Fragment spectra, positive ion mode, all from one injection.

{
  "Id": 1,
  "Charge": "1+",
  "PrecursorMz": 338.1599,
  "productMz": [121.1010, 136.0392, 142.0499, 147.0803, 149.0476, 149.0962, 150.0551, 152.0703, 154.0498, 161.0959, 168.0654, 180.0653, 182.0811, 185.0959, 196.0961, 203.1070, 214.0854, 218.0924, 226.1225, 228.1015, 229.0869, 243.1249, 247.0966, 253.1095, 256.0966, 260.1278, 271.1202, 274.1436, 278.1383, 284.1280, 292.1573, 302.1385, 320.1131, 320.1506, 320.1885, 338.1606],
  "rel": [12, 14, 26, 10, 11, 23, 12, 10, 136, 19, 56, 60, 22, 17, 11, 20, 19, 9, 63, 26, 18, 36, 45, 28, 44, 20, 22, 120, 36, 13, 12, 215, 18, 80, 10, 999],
  "annotation": ["", "C7H6NO2+", "C6H8NO3+", "C10H11O+", "", "C10H13O+", "C8H8NO2+", "C8H10NO2+", "C7H8NO3+", "C11H13O+", "C8H10NO3+", "C9H10NO3+", "C9H12NO3+", "C13H13O+", "C10H14NO3+", "C13H15O2+", "", "", "C15H16NO+", "C14H14NO2+", "", "C15H17NO2+•", "C14H15O4+ (loss of C3H9NO2)", "C16H15NO2+•", "C15H14NO3+ (loss of C2H10O3)", "C15H18NO3+ (loss of C2H6O3)", "C16H17NO3+•", "C16H20NO3+ (loss of CH2O2 + H2O)", "C15H20NO4+ (loss of C2H4O2)", "C17H18NO3+ (loss of 3 H2O)", "", "C17H20NO4+ (loss of 2 H2O)", "", "", "", "C17H24NO6+ precursor"]
}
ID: Likely formula C17H23NO6 ([M+H]+, ion C17H24NO6+). It comes off at 3.6 min.

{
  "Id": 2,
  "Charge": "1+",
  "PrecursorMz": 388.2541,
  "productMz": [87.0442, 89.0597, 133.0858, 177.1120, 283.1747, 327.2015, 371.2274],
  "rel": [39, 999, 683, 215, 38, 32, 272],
  "annotation": ["", "C4H9O2+", "C6H13O3+", "C8H17O4+", "", "", "C16H35O9+ (loss of NH3)"]
}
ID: [M+NH4]+ of C16H34O9: Octaethylene glycol, OCCOCCOCCOCCOCCOCCOCCOCCO. Likely class: Organooxygen compounds. It comes off at 3.6 min.
Ranked candidates for C16H34O9 [M+NH4]+: Octaethylene glycol, OCCOCCOCCOCCOCCOCCOCCOCCO: 0.91 | not listed: 0.09

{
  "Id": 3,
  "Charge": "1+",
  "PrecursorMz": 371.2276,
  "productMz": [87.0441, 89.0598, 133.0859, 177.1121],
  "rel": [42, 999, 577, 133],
  "annotation": ["C4H7O2+", "C4H9O2+", "C6H13O3+", "C8H17O4+"]
}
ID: [M+H]+ of C16H34O9: Octaethylene glycol, OCCOCCOCCOCCOCCOCCOCCOCCO. It comes off at 3.6 min.
Ranked candidates for C16H34O9 [M+H]+: Octaethylene glycol, OCCOCCOCCOCCOCCOCCOCCOCCO: 0.92 | not listed: 0.08

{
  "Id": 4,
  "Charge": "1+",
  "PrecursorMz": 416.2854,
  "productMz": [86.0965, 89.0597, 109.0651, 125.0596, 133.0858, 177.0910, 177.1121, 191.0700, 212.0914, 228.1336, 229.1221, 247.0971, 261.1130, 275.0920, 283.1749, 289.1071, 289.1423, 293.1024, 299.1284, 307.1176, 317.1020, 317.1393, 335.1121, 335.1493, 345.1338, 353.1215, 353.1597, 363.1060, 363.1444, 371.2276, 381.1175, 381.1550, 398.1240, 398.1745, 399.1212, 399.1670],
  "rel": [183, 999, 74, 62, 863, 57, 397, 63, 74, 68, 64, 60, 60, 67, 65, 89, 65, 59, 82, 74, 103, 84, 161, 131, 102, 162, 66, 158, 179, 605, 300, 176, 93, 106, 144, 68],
  "annotation": ["", "C4H9O2+", "C7H9O+", "C7H9O2+", "C6H13O3+", "C11H13O2+", "C8H17O4+", "C11H11O3+", "C10H14NO4+", "", "", "", "", "", "C12H27O7+", "", "", "", "", "", "", "", "", "", "", "", "", "", "", "C16H35O9+ (loss of C2H7N)", "", "", "", "", "", ""]
}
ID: Likely formula C18H38O9 ([M+NH4]+, ion C18H42NO9+). It comes off at 3.6 min.

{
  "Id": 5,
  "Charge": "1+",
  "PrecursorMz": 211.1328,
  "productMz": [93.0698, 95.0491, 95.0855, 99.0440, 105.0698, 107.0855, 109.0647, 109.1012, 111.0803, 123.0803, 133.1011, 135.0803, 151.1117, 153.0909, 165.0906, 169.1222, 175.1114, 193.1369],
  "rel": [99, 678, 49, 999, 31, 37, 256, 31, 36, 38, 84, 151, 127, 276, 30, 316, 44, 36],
  "annotation": ["C7H9+", "C6H7O+", "C7H11+", "C5H7O2+", "", "", "C7H9O+", "", "", "", "C10H13+ (loss of C2H6O3)", "C9H11O+ (loss of C3H8O2)", "C10H15O+ (loss of C2H4O2)", "C9H13O2+ (loss of C3H6O)", "", "C10H17O2+ (loss of C2H2O)", "C12H15O+ (loss of 2 H2O)", ""]
}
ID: The ion is C12H19O3+. It comes off at 3.6 min.

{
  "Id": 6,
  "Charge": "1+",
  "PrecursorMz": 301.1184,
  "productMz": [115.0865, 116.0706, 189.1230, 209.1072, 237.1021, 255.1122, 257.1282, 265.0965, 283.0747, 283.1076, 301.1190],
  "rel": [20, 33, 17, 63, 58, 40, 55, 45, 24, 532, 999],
  "annotation": ["", "C5H10NO2+", "", "C14H13N2+ (loss of C2H4O4)", "C15H13N2O+ (loss of CH2O2 + H2O)", "C15H15N2O2+ (loss of CH2O2)", "C15H17N2O2+ (loss of CO2)", "C16H13N2O2+ (loss of 2 H2O)", "", "C16H15N2O3+ (loss of H2O)", "C16H17N2O4+ precursor"]
}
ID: Likely formula C16H16N2O4 ([M+H]+, ion C16H17N2O4+). It comes off at 3.6 min.
Ranked candidates for C16H16N2O4 [M+H]+: O=C(O)CCc1ccnc(-c2cc(CCC(=O)O)ccn2)c1: 0.06 | Nc1ccc(-c2ccc(N)c(CC(=O)O)c2)cc1CC(=O)O: 0.04 | not listed: 0.90

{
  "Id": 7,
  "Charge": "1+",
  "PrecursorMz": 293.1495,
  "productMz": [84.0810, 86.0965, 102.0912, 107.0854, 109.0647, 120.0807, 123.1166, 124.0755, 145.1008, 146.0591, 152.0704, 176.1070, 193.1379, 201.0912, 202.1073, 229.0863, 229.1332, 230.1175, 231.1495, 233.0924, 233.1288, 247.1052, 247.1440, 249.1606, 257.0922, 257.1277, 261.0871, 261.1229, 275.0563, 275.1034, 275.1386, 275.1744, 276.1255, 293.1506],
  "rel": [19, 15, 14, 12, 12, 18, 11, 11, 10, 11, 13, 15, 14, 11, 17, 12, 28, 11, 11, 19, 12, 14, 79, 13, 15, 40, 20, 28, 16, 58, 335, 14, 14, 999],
  "annotation": ["C5H10N+", "C5H12N+", "C5H12NO+", "", "", "C8H10N+", "", "", "", "", "", "C11H14NO+", "", "", "C9H16NO4+ (loss of C6H5N)", "", "C14H17N2O+ (loss of CH2O2 + H2O)", "", "", "C12H13N2O3+ (loss of C3H8O)", "", "", "C14H19N2O2+ (loss of CH2O2)", "", "", "C15H17N2O2+ (loss of 2 H2O)", "", "C14H17N2O3+ (loss of CH4O)", "", "", "C15H19N2O3+ (loss of H2O)", "", "", "C15H21N2O4+ precursor"]
}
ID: The ion is C15H21N2O4+. It comes off at 3.7 min.

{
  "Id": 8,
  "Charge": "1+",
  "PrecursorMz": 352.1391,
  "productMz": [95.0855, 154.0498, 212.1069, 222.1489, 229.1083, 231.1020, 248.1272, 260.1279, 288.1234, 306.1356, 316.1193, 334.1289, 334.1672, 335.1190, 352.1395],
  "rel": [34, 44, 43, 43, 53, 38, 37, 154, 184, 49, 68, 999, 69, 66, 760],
  "annotation": ["", "C7H8NO3+", "C14H14NO+", "C13H20NO2+", "", "", "", "C15H18NO3+ (loss of C2H4O4)", "C16H18NO4+ (loss of CH2O2 + H2O)", "", "", "C17H20NO6+ (loss of H2O)", "", "", "C17H22NO7+ precursor"]
}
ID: The ion is C17H22NO7+. It comes off at 3.7 min.

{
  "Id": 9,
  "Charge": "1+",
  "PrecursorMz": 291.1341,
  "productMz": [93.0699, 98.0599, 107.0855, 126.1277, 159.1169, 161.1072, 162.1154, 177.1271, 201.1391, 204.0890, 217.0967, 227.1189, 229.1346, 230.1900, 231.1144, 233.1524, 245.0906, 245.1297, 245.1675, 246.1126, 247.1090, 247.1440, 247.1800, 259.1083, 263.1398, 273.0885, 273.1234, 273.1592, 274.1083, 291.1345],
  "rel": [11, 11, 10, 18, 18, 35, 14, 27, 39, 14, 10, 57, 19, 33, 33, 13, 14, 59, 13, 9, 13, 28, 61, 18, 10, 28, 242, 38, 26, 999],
  "annotation": ["C7H9+", "C5H8NO+", "C8H11+", "", "C12H15+", "C10H13N2+", "", "C12H17O+", "C13H17N2+ (loss of C2H2O4)", "", "C12H13N2O2+ (loss of C3H6O2)", "", "", "", "", "", "", "", "", "", "", "C14H19N2O2+ (loss of CO2)", "", "C14H15N2O3+ (loss of CH4O)", "C14H19N2O3+ (loss of CO)", "", "C15H17N2O3+ (loss of H2O)", "", "C15H16NO4+ (loss of NH3)", "C15H19N2O4+ precursor"]
}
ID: The ion is C15H19N2O4+. It comes off at 3.7 min.

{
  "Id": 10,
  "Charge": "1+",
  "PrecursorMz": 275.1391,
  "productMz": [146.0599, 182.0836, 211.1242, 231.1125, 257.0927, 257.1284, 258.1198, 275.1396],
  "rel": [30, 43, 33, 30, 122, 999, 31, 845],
  "annotation": ["", "", "", "", "", "C15H17N2O2+ (loss of H2O)", "", "C15H19N2O3+ precursor"]
}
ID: The ion is C15H19N2O3+. It comes off at 3.8 min.

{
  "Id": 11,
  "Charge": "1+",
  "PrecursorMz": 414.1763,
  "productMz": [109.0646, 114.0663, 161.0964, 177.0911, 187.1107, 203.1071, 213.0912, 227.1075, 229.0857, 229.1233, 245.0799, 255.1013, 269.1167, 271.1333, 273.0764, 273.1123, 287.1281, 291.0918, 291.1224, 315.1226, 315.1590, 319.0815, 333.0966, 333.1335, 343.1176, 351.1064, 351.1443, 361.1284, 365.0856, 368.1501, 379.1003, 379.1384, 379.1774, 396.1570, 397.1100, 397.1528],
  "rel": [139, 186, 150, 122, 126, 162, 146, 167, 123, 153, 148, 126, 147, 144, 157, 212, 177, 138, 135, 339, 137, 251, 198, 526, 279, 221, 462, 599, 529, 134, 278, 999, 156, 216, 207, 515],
  "annotation": ["C7H9O+", "", "C11H13O+", "C11H13O2+", "C13H15O+", "C13H15O2+", "C14H13O2+", "C15H15O2+", "", "", "", "C16H15O3+", "C17H17O3+", "C17H19O3+", "", "C16H17O4+", "C17H19O4+", "", "C16H19O5+", "C18H19O5+ (loss of CH9NO4)", "", "C16H15O7+ (loss of C3H13NO2)", "C17H17O7+ (loss of C2H11NO2)", "C18H21O6+ (loss of CH7NO3)", "C19H19O6+ (loss of H9NO3)", "C17H19O8+ (loss of C2H9NO)", "C18H23O7+ (loss of CH5NO2)", "C19H21O7+ (loss of 2 H2O + NH3)", "", "", "", "C19H23O8+ (loss of H2O + NH3)", "", "", "", ""]
}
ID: Likely formula C19H24O9 ([M+NH4]+, ion C19H28NO9+). It comes off at 3.8 min.

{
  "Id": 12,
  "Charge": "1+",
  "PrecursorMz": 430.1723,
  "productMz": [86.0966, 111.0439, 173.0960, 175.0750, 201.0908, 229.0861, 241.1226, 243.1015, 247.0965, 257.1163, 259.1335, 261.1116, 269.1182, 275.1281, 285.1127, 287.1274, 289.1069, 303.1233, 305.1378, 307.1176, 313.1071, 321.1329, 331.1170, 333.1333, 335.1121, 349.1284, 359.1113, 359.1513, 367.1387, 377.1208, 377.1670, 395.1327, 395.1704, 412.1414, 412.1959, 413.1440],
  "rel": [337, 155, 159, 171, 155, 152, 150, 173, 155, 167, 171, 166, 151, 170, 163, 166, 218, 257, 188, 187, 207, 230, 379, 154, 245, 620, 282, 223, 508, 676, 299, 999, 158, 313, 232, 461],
  "annotation": ["", "C6H7O2+", "C12H13O+", "C11H11O2+", "C13H13O2+", "C14H13O3+", "C16H17O2+", "", "C14H15O4+", "C16H17O3+", "C16H19O3+", "C15H17O4+", "C17H17O3+", "C16H19O4+", "C17H17O4+", "C17H19O4+", "C16H17O5+", "C17H19O5+", "C17H21O5+", "C16H19O6+", "C18H17O5+", "C17H21O6+", "C18H19O6+ (loss of CH9NO4)", "C18H21O6+ (loss of CH7NO4)", "C17H19O7+ (loss of C2H9NO3)", "C18H21O7+ (loss of CH7NO3)", "C19H19O7+ (loss of H9NO3)", "", "C18H23O8+ (loss of CH5NO2)", "", "C16H27NO9+•", "C19H23O9+ (loss of H2O + NH3)", "", "", "", "C19H25O10+ (loss of NH3)"]
}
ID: The ion is C19H28NO10+. It comes off at 3.8 min.

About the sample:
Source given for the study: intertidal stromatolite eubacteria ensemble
Mass spectrometer: Q Exactive
Sample metadata: method: C18 reverse phase, positive ESI, Q Exactive; material: pool water (dissolved organic matter); site: S4; setting: stromatolite barrage pool
Data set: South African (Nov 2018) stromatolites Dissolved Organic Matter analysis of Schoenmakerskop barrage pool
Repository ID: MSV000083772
